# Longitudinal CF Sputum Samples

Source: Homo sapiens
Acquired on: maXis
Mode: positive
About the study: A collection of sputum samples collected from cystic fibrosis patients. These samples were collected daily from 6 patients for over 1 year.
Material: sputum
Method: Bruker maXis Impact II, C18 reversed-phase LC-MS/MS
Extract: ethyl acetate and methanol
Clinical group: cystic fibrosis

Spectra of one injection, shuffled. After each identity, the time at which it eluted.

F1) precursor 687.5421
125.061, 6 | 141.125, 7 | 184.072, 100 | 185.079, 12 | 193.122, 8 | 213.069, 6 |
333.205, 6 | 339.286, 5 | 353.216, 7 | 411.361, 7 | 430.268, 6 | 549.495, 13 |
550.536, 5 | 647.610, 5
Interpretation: Fragments are those of a sphingomyelin. Mass fits SM 33:2;O2, C38H75N2O6P, as [M+H]+. Retention 9.7 min.
Assigned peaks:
  141.125 C9H17O+
  339.286 C21H39O3+
  353.216 C15H34N2O5P+
  430.268 C22H41NO5P+

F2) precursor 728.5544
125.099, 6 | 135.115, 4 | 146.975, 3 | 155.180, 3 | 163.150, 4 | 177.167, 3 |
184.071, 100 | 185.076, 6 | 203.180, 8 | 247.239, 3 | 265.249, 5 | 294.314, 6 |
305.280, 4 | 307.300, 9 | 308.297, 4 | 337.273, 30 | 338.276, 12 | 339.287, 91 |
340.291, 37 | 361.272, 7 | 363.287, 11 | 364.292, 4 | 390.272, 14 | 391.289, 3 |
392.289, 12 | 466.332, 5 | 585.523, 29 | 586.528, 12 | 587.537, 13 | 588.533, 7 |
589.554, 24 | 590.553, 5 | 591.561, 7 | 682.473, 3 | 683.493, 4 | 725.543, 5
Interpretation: Ion formula C41H79NO7P+; adduct and structure open. Estimated probability 1.00. Retention 10.5 min.
Assigned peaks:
  265.249 C18H33O+
  294.314 C20H40N+
  339.287 C21H39O3+
  361.272 C23H37O3+
  363.287 C23H39O3+
  390.272 C20H41NO4P+
  587.537 C39H71O3+
  588.533 C38H70NO3+
  589.554 C39H73O3+
  683.493 C39H72O7P+ loss of C2H7N

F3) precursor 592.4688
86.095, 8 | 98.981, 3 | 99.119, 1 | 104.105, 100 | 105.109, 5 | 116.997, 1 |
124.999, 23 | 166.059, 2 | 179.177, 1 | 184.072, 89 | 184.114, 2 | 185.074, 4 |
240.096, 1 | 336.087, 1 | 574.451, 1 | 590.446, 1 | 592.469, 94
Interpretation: Lipid LPC O-24:1 (C32H66NO6P, [M+H]+), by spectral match. The chain is known only by its carbons and double bonds. Retention 9.5 min.
Assigned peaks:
  86.095 C5H12N+
  104.105 C5H14NO+
  124.999 C2H6O4P+
  592.469 precursor

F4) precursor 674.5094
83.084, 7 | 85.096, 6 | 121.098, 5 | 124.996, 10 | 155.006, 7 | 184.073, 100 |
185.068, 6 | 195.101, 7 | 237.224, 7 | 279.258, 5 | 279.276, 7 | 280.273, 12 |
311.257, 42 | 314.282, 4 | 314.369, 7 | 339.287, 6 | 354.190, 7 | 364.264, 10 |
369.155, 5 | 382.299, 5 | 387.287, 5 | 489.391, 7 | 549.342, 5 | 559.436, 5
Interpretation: Best ion formula, uncertain: C37H73NO7P+. Estimated probability 0.77. Retention 9.9 min.
Assigned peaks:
  311.257 C19H35O3+
  314.282 C22H36N+
  339.287 C21H39O3+

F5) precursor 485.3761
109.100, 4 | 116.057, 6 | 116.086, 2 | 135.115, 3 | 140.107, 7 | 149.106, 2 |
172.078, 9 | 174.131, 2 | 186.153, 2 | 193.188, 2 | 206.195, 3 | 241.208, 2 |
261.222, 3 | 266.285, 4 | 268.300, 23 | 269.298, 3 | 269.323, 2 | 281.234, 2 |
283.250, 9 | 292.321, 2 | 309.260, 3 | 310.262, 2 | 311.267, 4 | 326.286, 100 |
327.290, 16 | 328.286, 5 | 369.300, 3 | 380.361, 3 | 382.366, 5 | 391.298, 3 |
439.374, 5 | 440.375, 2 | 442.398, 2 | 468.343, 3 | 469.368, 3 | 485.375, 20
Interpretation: Likely formula C27H52N2O3S ([M+H]+, ion C27H53N2O3S+). Class: Carboxylic acids and derivatives. Estimated probability 0.91. Retention 10.1 min.
Assigned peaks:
  140.107 C8H14NO+
  172.078 C8H14NOS+
  311.267 C18H35N2O2+
  326.286 C20H40NS+
  382.366 C24H48NO2+
  485.375 precursor

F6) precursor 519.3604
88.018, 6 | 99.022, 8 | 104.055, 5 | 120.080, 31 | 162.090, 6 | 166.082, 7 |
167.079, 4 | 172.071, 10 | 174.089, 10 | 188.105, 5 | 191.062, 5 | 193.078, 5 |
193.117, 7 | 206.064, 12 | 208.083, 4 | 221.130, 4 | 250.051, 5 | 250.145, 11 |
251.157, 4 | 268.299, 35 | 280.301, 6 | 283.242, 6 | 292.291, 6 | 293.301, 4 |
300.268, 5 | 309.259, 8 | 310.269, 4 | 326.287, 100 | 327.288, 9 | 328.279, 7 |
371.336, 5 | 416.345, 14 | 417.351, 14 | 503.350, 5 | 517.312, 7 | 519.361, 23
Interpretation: Likely formula C30H50N2O3S ([M+H]+, ion C30H51N2O3S+). Class: Carboxylic acids and derivatives. Estimated probability 0.92. Retention 10.1 min.
Ranked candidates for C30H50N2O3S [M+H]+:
  CCCCCCCCC=CCCCCCCCCNC(CS)C(=O)NC(Cc1ccccc1)C(=O)O (in silico), p=0.21
  other, p=0.79
Assigned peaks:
  120.080 C8H10N+
  162.090 C10H12NO+
  174.089 C11H12NO+
  188.105 C12H14NO+
  191.062 C10H11N2S+
  193.078 C10H13N2S+
  250.051 C12H12NO3S+
  250.145 C11H24NO3S+
  251.157 C14H23N2S+
  268.299 C18H38N+
  283.242 C18H35S+
  309.259 C20H37S+
  326.287 C20H40NS+
  416.345 C28H48S+•
  417.351 C28H49S+
  519.361 precursor

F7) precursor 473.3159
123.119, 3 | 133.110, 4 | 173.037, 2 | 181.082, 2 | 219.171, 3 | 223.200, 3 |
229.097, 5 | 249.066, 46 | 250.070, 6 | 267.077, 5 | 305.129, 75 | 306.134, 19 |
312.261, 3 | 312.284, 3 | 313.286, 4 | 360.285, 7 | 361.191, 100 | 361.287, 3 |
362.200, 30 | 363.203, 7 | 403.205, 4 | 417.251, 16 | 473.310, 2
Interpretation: Likely formula C29H45O3P ([M+H]+, ion C29H46O3P+). Estimated probability 0.93. Retention 9.8 min.
Ranked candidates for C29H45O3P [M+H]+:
  CC(C)(C)c1ccc(OP(C)(=O)Oc2ccc(C(C)(C)C)cc2C(C)(C)C)c(C(C)(C)C)c1, p=0.25
  bis(2,4-ditert-butylphenyl) methyl phosphite, COP(Oc1ccc(C(C)(C)C)cc1C(C)(C)C)Oc1ccc(C(C)(C)C)cc1C(C)(C)C, p=0.14
  Cc1cc(C(C)(C)C)c(OP(O)Oc2ccc(C(C)(C)C)cc2C(C)(C)C)c(C(C)(C)C)c1, p=0.11
  other, p=0.50
Assigned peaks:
  229.097 C11H18O3P+
  249.066 C13H14O3P+
  305.129 C17H22O3P+
  313.286 C23H37+
  361.191 C21H30O3P+
  417.251 C25H38O3P+ loss of C4H8
  473.310 precursor

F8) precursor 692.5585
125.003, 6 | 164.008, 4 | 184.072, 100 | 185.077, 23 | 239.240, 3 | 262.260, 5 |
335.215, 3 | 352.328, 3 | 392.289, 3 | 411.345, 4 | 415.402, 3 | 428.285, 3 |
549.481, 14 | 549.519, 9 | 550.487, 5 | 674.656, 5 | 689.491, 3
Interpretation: Lipid: PC O-30:0 (C38H78NO7P, [M+H]+). Retention 10.0 min.
Assigned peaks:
  549.481 C35H65O4+
  549.519 C36H69O3+

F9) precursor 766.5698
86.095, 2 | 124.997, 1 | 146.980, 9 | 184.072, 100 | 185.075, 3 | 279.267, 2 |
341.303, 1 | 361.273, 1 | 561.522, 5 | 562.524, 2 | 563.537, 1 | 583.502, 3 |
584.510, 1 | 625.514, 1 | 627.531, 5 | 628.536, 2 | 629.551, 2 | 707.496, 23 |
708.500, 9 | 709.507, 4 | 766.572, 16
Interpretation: Ion formula C44H81NO7P+; adduct and structure open. Class: Glycerophospholipids. Estimated probability 1.00. Retention 9.6 min.
Assigned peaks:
  627.531 C41H71O4+
  707.496 C41H72O7P+ loss of C3H9N
  709.507 C41H74O7P+ loss of C3H7N
  766.572 precursor

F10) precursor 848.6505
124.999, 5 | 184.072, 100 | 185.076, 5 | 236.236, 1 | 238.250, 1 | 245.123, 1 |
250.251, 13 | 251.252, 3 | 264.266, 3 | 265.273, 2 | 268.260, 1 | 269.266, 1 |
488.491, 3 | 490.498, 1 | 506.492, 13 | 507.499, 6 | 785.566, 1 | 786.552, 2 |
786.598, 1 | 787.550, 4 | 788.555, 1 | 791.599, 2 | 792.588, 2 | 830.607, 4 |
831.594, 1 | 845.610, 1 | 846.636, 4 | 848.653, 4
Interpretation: Lipid: PC O-42:6 (C50H90NO7P, [M+H]+). Retention 10.2 min.
Assigned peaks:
  124.999 C2H6O4P+
  250.251 C17H32N+
  848.653 precursor
